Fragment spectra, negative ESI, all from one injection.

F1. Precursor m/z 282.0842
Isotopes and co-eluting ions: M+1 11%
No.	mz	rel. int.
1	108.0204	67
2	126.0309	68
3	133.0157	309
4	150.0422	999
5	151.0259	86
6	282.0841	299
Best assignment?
Fragment formulas: 126.0309 C4H4N3O2-, 108.0204 C4H2N3O-. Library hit: Guanosine; C10H13N5O5; [M-H]-; Nc1nc2c(ncn2C2OC(CO)C(O)C2O)c(=O)[nH]1. Compound class: Nucleosides, nucleotides, and analogues / Purine nucleosides. Elutes at 2.3 min. CE 40.

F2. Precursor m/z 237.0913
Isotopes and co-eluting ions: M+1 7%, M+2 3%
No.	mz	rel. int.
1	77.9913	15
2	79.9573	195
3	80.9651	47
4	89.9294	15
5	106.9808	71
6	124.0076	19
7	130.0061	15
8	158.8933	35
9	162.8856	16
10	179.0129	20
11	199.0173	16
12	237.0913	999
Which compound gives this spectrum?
Fragments: 179.0129 C4H7N2O4S-, 124.0076 C2H6NO3S-, 106.9808 C2H3O3S-, 80.9651 HO3S-. C8H17N2O4S-; most likely C8H18N2O4S as [M-H]-. No structure assigned. Class: Carboxylic acids and derivatives. (p = 0.97). Elutes at 2.3 min. CE 40.

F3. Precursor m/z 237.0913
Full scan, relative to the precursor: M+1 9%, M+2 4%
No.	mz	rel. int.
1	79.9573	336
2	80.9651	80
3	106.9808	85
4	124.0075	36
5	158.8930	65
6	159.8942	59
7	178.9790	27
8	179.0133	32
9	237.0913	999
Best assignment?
Fragments: 124.0075 C2H6NO3S-, 106.9808 C2H3O3S-, 80.9651 HO3S-. C8H17N2O4S-; most likely C8H18N2O4S as [M-H]-. No structure assigned. Class: Carboxylic acids and derivatives. (p = 0.99). Elutes at 2.4 min. CE 40.

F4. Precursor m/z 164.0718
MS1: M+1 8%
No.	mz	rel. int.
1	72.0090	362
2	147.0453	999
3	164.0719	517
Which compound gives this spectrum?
Main product ions: 147.0453 C9H7O2-, 72.0090 C2H2NO2-. [M-H]- of C9H11NO2: Phenylalanine, NC(Cc1ccccc1)C(=O)O. Class: Carboxylic acids and derivatives. (p = 0.97). Elutes at 2.4 min. CE 40.
Structure candidates for C9H11NO2 [M-H]-, most likely first: Phenylalanine, NC(Cc1ccccc1)C(=O)O 0.97; other 0.03

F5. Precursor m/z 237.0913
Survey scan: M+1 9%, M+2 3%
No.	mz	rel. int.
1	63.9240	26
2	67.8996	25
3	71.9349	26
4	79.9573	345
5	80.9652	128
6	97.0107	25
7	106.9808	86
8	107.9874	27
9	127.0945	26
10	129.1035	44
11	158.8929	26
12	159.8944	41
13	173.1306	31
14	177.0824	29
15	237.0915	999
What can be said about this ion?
Main product ions: 173.1306 C8H17N2O2-, 129.1035 C6H13N2O-, 106.9808 C2H3O3S-, 80.9652 HO3S-. C8H17N2O4S-; most likely C8H18N2O4S as [M-H]-. No structure assigned. Class: Carboxylic acids and derivatives. (p = 0.96). Elutes at 2.5 min. CE 40.

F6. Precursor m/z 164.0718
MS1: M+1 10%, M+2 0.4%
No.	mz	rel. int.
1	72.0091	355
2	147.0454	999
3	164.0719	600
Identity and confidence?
[M-H]- of C9H11NO2: Phenylalanine, NC(Cc1ccccc1)C(=O)O. Class: Carboxylic acids and derivatives. (p = 0.97). Elutes at 2.5 min. CE 40.
Structure candidates for C9H11NO2 [M-H]-, most likely first: Phenylalanine, NC(Cc1ccccc1)C(=O)O 0.97; other 0.03

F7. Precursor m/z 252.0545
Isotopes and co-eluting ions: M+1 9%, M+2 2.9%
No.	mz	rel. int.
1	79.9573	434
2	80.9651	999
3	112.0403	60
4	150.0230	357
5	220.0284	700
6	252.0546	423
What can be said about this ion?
Fragments: 220.0284 C7H10NO5S-, 150.0230 C4H8NO3S-, 80.9651 HO3S-. C8H14NO6S-; most likely C8H15NO6S as [M-H]-. No structure assigned. Class: Carboxylic acids and derivatives. (p = 0.99). Elutes at 2.6 min. CE 40.
Structure candidates for C8H15NO6S [M-H]-, most likely first: COC(=O)C(C)N(CCS(=O)(=O)O)C(C)=O (in silico) 0.10; COC(=O)C(C)N(C(C)=O)C(C)S(=O)(=O)O (in silico) 0.03; other 0.87

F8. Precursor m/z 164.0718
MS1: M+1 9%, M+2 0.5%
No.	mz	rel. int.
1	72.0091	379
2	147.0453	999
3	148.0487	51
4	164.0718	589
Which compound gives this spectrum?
Fragments: 147.0453 C9H7O2-, 72.0091 C2H2NO2-. [M-H]- of C9H11NO2: Phenylalanine, NC(Cc1ccccc1)C(=O)O. Class: Carboxylic acids and derivatives. (p = 0.97). Elutes at 2.6 min. CE 40.
Structure candidates for C9H11NO2 [M-H]-, most likely first: Phenylalanine, NC(Cc1ccccc1)C(=O)O 0.97; other 0.03

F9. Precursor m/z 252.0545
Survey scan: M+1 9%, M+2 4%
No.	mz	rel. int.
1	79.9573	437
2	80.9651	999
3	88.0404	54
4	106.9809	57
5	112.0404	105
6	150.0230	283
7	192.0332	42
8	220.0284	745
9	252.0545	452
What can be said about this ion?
C8H14NO6S-; most likely C8H15NO6S as [M-H]-. No structure assigned. Class: Carboxylic acids and derivatives. (p = 0.99). Elutes at 2.6 min. CE 40.
Structure candidates for C8H15NO6S [M-H]-, most likely first: COC(=O)C(C)N(CCS(=O)(=O)O)C(C)=O (in silico) 0.10; COC(=O)C(C)N(C(C)=O)C(C)S(=O)(=O)O (in silico) 0.03; other 0.87

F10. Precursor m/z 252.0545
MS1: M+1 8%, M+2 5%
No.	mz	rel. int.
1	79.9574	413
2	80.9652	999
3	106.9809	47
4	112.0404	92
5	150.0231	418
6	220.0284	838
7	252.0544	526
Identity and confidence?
Assigned ions: 220.0284 C7H10NO5S-, 150.0231 C4H8NO3S-, 80.9652 HO3S-. C8H14NO6S-; most likely C8H15NO6S as [M-H]-. No structure assigned. Class: Carboxylic acids and derivatives. (p = 0.99). Elutes at 2.8 min. CE 40.
Structure candidates for C8H15NO6S [M-H]-, most likely first: COC(=O)C(C)N(CCS(=O)(=O)O)C(C)=O (in silico) 0.10; COC(=O)C(C)N(C(C)=O)C(C)S(=O)(=O)O (in silico) 0.03; other 0.87

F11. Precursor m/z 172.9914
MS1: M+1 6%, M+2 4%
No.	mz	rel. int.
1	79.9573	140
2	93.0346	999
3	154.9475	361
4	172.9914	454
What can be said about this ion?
[M-H]- of C6H6O4S: Phenylsulfate, O=S(=O)(O)Oc1ccccc1. Class: Organic sulfuric acids and derivatives. (p = 0.91). Elutes at 2.9 min. CE 40.
Structure candidates for C6H6O4S [M-H]-, most likely first: Phenylsulfate, O=S(=O)(O)Oc1ccccc1 0.91; other 0.09

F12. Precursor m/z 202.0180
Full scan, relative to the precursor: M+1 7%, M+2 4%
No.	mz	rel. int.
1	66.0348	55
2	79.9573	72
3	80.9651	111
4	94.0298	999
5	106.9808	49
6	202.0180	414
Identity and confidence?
Main product ions: 94.0298 C5H4NO-, 80.9651 HO3S-. C7H8NO4S-; most likely C7H9NO4S as [M-H]-. No structure assigned. (p = 0.99). Elutes at 2.9 min. CE 40.

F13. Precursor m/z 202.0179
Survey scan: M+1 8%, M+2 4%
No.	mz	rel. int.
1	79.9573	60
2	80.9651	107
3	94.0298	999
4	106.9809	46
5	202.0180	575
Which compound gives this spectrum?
Fragment formulas: 106.9809 C2H3O3S-, 94.0298 C5H4NO-, 80.9651 HO3S-. C7H8NO4S-; most likely C7H9NO4S as [M-H]-. No structure assigned. (p = 0.99). Elutes at 3.0 min. CE 40.

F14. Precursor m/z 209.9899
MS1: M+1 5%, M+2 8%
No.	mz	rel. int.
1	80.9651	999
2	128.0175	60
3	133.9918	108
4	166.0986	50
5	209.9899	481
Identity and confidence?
Peaks explained: 133.9918 C3H4NO3S-, 128.0175 C5H6NOS-, 80.9651 HO3S-. C5H8NO4S2-; most likely C5H9NO4S2 as [M-H]-. No structure assigned. (p = 0.98). Elutes at 3.0 min. CE 40.

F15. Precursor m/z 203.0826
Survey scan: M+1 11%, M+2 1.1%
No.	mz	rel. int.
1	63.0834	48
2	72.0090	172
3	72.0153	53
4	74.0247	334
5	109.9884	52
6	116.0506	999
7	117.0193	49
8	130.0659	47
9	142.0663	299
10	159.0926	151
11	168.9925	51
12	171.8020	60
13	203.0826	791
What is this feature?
Assigned ions: 142.0663 C10H8N-, 116.0506 C8H6N-, 74.0247 C2H4NO2-. [M-H]- of Tryptophan (C11H12N2O2); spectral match. NC(Cc1c[nH]c2ccccc12)C(=O)O. Compound class: Organoheterocyclic compounds / Indoles and derivatives. Elutes at 3.1 min. CE 40.

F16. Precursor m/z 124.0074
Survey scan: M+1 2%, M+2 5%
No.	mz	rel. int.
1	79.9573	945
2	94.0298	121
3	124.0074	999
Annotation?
C2H6NO3S-; most likely C2H7NO3S as [M-H]-. No structure assigned. (p = 0.92). Elutes at 3.4 min. CE 40.
Structure candidates for C2H7NO3S [M-H]-, most likely first: Taurine, NCCS(=O)(=O)O 0.44; dimethylsulfamic acid, CN(C)S(=O)(=O)O 0.04; other 0.52

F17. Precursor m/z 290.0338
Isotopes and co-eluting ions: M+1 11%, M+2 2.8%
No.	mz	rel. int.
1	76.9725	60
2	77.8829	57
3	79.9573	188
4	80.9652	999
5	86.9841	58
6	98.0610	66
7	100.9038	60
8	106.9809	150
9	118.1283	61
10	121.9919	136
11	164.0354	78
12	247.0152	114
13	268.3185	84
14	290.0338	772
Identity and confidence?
C10H12NO7S-; most likely C10H13NO7S as [M-H]-. No structure assigned. (p = 0.94). Elutes at 3.7 min. CE 40.

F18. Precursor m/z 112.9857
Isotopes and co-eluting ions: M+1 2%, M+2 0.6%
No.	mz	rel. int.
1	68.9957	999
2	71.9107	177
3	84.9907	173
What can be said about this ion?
Main product ions: 84.9907 CF3O-, 68.9957 CF3-. C2F3O2-; most likely C2HF3O2 as [M-H]-. No structure assigned. (p = 0.98). Elutes at 5.0 min. CE 40.
Structure candidates for C2HF3O2 [M-H]-, most likely first: Trifluoroacetic acid, O=C(O)C(F)(F)F 0.47; 2,2-difluoro-2-hydroxyacetyl fluoride, O=C(F)C(O)(F)F 0.19; fluoro 2,2-difluoroacetate, O=C(OF)C(F)F 0.03; other 0.31

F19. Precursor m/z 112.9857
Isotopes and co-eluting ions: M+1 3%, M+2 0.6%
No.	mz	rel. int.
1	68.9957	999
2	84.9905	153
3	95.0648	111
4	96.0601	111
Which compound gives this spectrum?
Fragments: 84.9905 CF3O-, 68.9957 CF3-. C2F3O2-; most likely C2HF3O2 as [M-H]-. No structure assigned. (p = 0.92). Elutes at 5.7 min. CE 40.
Structure candidates for C2HF3O2 [M-H]-, most likely first: Trifluoroacetic acid, O=C(O)C(F)(F)F 0.39; 2,2-difluoro-2-hydroxyacetyl fluoride, O=C(F)C(O)(F)F 0.17; other 0.44

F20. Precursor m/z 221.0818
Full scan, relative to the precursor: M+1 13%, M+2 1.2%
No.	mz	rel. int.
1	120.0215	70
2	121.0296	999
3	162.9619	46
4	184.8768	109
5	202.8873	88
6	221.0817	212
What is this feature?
C12H13O4-; most likely C12H14O4 as [M-H]-. No structure assigned. Class: Benzene and substituted derivatives. (p = 0.98). Elutes at 6.4 min. CE 40.

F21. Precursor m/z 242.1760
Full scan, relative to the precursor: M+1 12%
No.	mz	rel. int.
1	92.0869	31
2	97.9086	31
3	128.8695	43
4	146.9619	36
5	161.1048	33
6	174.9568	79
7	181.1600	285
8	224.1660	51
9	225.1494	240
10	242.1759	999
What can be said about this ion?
Assigned ions: 225.1494 C13H21O3-, 181.1600 C12H21O-. C13H24NO3-; most likely C13H25NO3 as [M-H]-. No structure assigned. Class: Fatty Acyls. (p = 0.95). Elutes at 6.7 min. CE 40.
Structure candidates for C13H25NO3 [M-H]-, most likely first: 13-amino-13-oxotridecanoic acid, NC(=O)CCCCCCCCCCCC(=O)O (in silico) 0.17; other 0.83

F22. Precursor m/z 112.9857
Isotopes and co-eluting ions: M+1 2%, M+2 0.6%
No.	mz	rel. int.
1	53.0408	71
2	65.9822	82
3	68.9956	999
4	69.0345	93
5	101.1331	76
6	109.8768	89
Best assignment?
C2F3O2-; most likely C2HF3O2 as [M-H]-. No structure assigned. Class: Carboxylic acids and derivatives. (p = 0.96). Elutes at 7.1 min. CE 40.
Structure candidates for C2HF3O2 [M-H]-, most likely first: Trifluoroacetic acid, O=C(O)C(F)(F)F 0.50; 2,2-difluoro-2-hydroxyacetyl fluoride, O=C(F)C(O)(F)F 0.09; 3,3,4-trifluorodioxetane, FC1OOC1(F)F 0.03; other 0.38

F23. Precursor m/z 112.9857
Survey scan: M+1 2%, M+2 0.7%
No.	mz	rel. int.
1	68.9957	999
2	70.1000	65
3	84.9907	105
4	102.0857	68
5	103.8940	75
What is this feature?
Main product ions: 84.9907 CF3O-, 68.9957 CF3-. C2F3O2-; most likely C2HF3O2 as [M-H]-. No structure assigned. (p = 0.98). Elutes at 7.3 min. CE 40.
Structure candidates for C2HF3O2 [M-H]-, most likely first: Trifluoroacetic acid, O=C(O)C(F)(F)F 0.47; 2,2-difluoro-2-hydroxyacetyl fluoride, O=C(F)C(O)(F)F 0.14; other 0.39

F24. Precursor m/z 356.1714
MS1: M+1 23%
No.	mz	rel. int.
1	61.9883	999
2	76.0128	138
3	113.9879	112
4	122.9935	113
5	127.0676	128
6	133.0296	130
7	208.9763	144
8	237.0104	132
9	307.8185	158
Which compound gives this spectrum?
Unknown. Elutes at 7.4 min. CE 40.

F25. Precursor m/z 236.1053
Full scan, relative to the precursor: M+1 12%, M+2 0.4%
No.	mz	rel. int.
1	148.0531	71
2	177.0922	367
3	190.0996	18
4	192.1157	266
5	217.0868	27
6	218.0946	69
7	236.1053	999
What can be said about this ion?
Assigned ions: 218.0946 C11H12N3O2-, 192.1157 C10H14N3O-. Formula only (level 4): ion C11H14N3O3-; adduct uncertain. Elutes at 7.5 min. CE 40.

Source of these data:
Organism or sample type: Homo sapiens
Instrument: Thermo Q Exactive HF-X Orbitrap
Run details: treatment: beta-glucan plus physiologic carbon sources; method: reversed phase C18, negative mode; material: monocytes (cultured cells); chromatography: Reversed phase; ACQUITY UPLC BEH C18 (100 x 2.1mm,1.7um)
Title: Lactate activates trained immunity by fueling the tricarboxylic acid cycle and regulating histone lactylation
